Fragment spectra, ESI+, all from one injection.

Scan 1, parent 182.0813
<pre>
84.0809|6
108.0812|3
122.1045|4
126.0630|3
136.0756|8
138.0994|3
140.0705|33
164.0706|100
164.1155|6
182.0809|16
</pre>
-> C9H12NO3+; most likely C9H11NO3 as [M+H]+. No structure assigned. Retention time: 6.3 min.
Fragment ions: 84.0809 = C5H10N+ (C4H2O3 lost) | 136.0756 = C8H10NO+ (CH2O2 lost) | 140.0705 = C7H10NO2+ (C2H2O lost) | 164.0706 = C9H10NO2+ (H2O lost) | 182.0809 = precursor

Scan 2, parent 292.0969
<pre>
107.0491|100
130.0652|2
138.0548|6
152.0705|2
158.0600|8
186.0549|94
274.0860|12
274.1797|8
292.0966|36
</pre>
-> C18H14NO3+; most likely C18H13NO3 as [M+H]+. No structure assigned. Retention time: 6.3 min.
Fragment ions: 107.0491 = C7H7O+ (C11H7NO2 lost) | 138.0548 = C7H8NO2+ (C11H6O lost) | 158.0600 = C10H8NO+ (C8H6O2 lost) | 186.0549 = C11H8NO2+ (C7H6O lost) | 274.0860 = C18H12NO2+ (H2O lost) | 292.0966 = precursor

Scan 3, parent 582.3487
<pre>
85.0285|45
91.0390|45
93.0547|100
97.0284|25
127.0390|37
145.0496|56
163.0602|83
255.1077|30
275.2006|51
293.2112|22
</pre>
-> C27H52NO12+; most likely C27H48O12 as [M+NH4]+. No structure assigned. Retention time: 6.3 min.
Fragment ions: 85.0285 = C4H5O2+ | 91.0390 = C3H7O3+ | 93.0547 = C3H9O3+ | 97.0284 = C5H5O2+ | 127.0390 = C6H7O3+ | 145.0496 = C6H9O4+ | 163.0602 = C6H11O5+ | 255.1077 = C9H19O8+ | 275.2006 = C18H27O2+ | 293.2112 = C18H29O3+

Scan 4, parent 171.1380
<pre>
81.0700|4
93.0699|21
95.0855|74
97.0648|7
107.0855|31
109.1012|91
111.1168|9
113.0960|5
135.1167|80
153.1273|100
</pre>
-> C10H19O2+; most likely C10H18O2 as [M+H]+. No structure assigned. Retention time: 6.3 min.
Fragment ions: 81.0700 = C6H9+ (C4H10O2 lost) | 93.0699 = C7H9+ (C3H10O2 lost) | 95.0855 = C7H11+ (C3H8O2 lost) | 97.0648 = C6H9O+ (C4H10O lost) | 107.0855 = C8H11+ (C2H8O2 lost) | 109.1012 = C8H13+ (C2H6O2 lost) | 111.1168 = C8H15+ (C2H4O2 lost) | 113.0960 = C7H13O+ (C3H6O lost) | 135.1167 = C10H15+ (2 H2O lost) | 153.1273 = C10H17O+ (H2O lost)
Candidates for C10H18O2 [M+H]+, with the chance of each: 3-propan-2-ylheptane-2,6-dione, CC(=O)CCC(C(C)=O)C(C)C (21%) | delta-Decalactone, CCCCCC1CCCC(=O)O1 (8%) | decane-2,9-dione, CC(=O)CCCCCCC(C)=O (4%) | something else (67%)

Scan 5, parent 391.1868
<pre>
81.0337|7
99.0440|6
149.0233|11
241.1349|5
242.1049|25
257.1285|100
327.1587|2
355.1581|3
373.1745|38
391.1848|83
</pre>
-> C20H27N2O6+; most likely C20H26N2O6 as [M+H]+. No structure assigned. Retention time: 6.3 min.
Fragment ions: 81.0337 = C5H5O+ | 99.0440 = C5H7O2+ | 149.0233 = C8H5O3+ | 242.1049 = C14H14N2O2+• | 257.1285 = C15H17N2O2+ (C5H10O4 lost) | 373.1745 = C20H25N2O5+ (H2O lost) | 391.1848 = precursor

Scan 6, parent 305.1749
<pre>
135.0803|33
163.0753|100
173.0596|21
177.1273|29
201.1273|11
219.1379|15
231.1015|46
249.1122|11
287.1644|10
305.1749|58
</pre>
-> Ion formula C18H25O4+; adduct and structure open. Retention time: 6.3 min.
Fragment ions: 135.0803 = C9H11O+ (C9H14O3 lost) | 163.0753 = C10H11O2+ (C8H14O2 lost) | 173.0596 = C11H9O2+ (C7H16O2 lost) | 177.1273 = C12H17O+ (C6H8O3 lost) | 201.1273 = C14H17O+ (C4H8O3 lost) | 219.1379 = C14H19O2+ (C4H6O2 lost) | 231.1015 = C14H15O3+ (C4H10O lost) | 249.1122 = C14H17O4+ (C4H8 lost) | 287.1644 = C18H23O3+ (H2O lost) | 305.1749 = precursor

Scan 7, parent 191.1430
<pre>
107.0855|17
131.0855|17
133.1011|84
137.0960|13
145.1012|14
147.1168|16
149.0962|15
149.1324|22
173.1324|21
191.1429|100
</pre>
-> Ion formula C13H19O+; adduct and structure open. Retention time: 6.3 min.
Fragment ions: 107.0855 = C8H11+ (C5H8O lost) | 131.0855 = C10H11+ (C3H8O lost) | 137.0960 = C9H13O+ (C4H6 lost) | 145.1012 = C11H13+ (C2H6O lost) | 147.1168 = C11H15+ (C2H4O lost) | 149.0962 = C10H13O+ (C3H6 lost) | 149.1324 = C11H17+ (C2H2O lost) | 173.1324 = C13H17+ (H2O lost) | 191.1429 = precursor

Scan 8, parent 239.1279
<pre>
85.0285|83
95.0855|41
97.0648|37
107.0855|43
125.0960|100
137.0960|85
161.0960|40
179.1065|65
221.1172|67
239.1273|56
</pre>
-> C13H19O4+; most likely C13H18O4 as [M+H]+. No structure assigned. Retention time: 6.3 min.
Fragment ions: 85.0285 = C4H5O2+ (C9H14O2 lost) | 95.0855 = C7H11+ (C6H8O4 lost) | 97.0648 = C6H9O+ (C7H10O3 lost) | 107.0855 = C8H11+ (C5H8O4 lost) | 125.0960 = C8H13O+ (C5H6O3 lost) | 137.0960 = C9H13O+ (C4H6O3 lost) | 161.0960 = C11H13O+ (C2H6O3 lost) | 179.1065 = C11H15O2+ (C2H4O2 lost) | 221.1172 = C13H17O3+ (H2O lost) | 239.1273 = precursor

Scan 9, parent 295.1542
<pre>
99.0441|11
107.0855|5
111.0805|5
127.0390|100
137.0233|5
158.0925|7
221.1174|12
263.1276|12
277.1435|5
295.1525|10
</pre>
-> C16H23O5+; most likely C16H22O5 as [M+H]+. No structure assigned. Retention time: 6.3 min.
Fragment ions: 99.0441 = C5H7O2+ (C11H16O3 lost) | 107.0855 = C8H11+ (C8H12O5 lost) | 111.0805 = C7H11O+ (C9H12O4 lost) | 127.0390 = C6H7O3+ (C10H16O2 lost) | 137.0233 = C7H5O3+ (C9H18O2 lost) | 221.1174 = C13H17O3+ (C3H6O2 lost) | 263.1276 = C15H19O4+ (CH4O lost) | 277.1435 = C16H21O4+ (H2O lost) | 295.1525 = precursor

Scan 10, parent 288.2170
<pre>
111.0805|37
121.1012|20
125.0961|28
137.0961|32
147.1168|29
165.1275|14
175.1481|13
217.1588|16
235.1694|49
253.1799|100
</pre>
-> Ion formula C15H30NO4+; adduct and structure open. Retention time: 6.3 min.
Fragment ions: 111.0805 = C7H11O+ (C8H19NO3 lost) | 125.0961 = C8H13O+ (C7H17NO3 lost) | 137.0961 = C9H13O+ (C6H17NO3 lost) | 147.1168 = C11H15+ (C4H15NO4 lost) | 175.1481 = C13H19+ (C2H11NO4 lost) | 217.1588 = C15H21O+ (H9NO3 lost) | 235.1694 = C15H23O2+ (2 H2O + NH3 lost) | 253.1799 = C15H25O3+ (H2O + NH3 lost)

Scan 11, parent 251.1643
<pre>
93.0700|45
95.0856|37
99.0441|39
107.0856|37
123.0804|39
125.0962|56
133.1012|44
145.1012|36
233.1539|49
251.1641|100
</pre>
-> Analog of Rupestonic acid (C=C(C(=O)O)C1CCC(C)C2CC(=O)C(C)=C2C1); mass difference +2.0157, +H2. So [M+H]+ of C15H22O3. The scaffold is a hypothesis. Retention time: 6.4 min.
Fragment ions: 93.0700 = C7H9+ (C8H14O3 lost) | 95.0856 = C7H11+ (C8H12O3 lost) | 107.0856 = C8H11+ (C7H12O3 lost) | 123.0804 = C8H11O+ (C7H12O2 lost) | 125.0962 = C8H13O+ (C7H10O2 lost) | 145.1012 = C11H13+ (C4H10O3 lost) | 233.1539 = C15H21O2+ (H2O lost) | 251.1641 = precursor

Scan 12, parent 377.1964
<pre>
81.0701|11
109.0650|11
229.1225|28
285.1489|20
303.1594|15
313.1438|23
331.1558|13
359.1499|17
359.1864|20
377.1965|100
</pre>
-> Ion formula probably C21H29O6+. Retention time: 6.4 min.
Fragment ions: 81.0701 = C6H9+ | 109.0650 = C7H9O+ | 229.1225 = C15H17O2+ (C6H12O4 lost) | 285.1489 = C18H21O3+ (C3H8O3 lost) | 303.1594 = C18H23O4+ (C3H6O2 lost) | 313.1438 = C19H21O4+ (C2H8O2 lost) | 359.1864 = C21H27O5+ (H2O lost) | 377.1965 = precursor

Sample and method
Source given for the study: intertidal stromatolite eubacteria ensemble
Acquired on: Q Exactive
Site: S10
Method: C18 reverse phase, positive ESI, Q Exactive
Extract: methanol (100%)
Setting: stromatolite barrage pool
Material: pool water (dissolved organic matter)
Title: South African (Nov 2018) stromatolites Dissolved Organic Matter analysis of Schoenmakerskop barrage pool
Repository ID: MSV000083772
